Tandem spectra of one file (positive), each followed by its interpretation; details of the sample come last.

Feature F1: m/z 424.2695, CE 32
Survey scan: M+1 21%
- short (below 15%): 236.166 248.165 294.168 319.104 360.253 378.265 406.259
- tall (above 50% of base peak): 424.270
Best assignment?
Ion C23H38NO6+, likely [M+H]+ of C23H37NO6; structure open. Elutes at 7.9 min.
Assigned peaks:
236.166 C14H22NO2+ (loss of C9H16O4)
248.165 C15H22NO2+ (loss of C8H16O4)
360.253 C22H34NO3+ (loss of CH2O2 + H2O)
378.265 C22H36NO4+ (loss of CH2O2)
406.259 C23H36NO5+ (loss of H2O)
424.270 C23H38NO6+ precursor

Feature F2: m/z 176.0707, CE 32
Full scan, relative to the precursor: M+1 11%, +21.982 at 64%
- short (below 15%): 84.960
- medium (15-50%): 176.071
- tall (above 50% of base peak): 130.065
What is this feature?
Ion C10H10NO2+, likely [M+H]+ of C10H9NO2; structure open. Likely class: Indoles and derivatives. Elutes at 7.9 min.
Possible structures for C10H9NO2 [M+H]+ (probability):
Indole-3-acetic acid, O=C(O)Cc1c[nH]c2ccccc12 (0.37)
something else (0.63)
Assigned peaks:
130.065 C9H8N+ (loss of CH2O2)
176.071 C10H10NO2+ precursor

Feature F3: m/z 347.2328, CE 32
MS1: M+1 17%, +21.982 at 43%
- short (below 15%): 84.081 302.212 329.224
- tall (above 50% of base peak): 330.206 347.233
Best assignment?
Ion formula C20H31N2O3+; adduct and structure open. Elutes at 7.9 min.
Assigned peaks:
302.212 C19H28NO2+ (loss of CH3NO)
330.206 C20H28NO3+ (loss of NH3)
347.233 C20H31N2O3+ precursor

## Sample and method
Source: Homo sapiens
Instrument: Thermo Q Exactive HF-X Orbitrap
Material: seminal plasma
Birth outcome: Not-live birth
Clinical group: low semen quality
Sample metadata: seminal quality: LSQ; chromatography: Reversed phase; Acquity UPLC HSS T3 C18 (100 x 2.1mm, 1.8um)
Dataset: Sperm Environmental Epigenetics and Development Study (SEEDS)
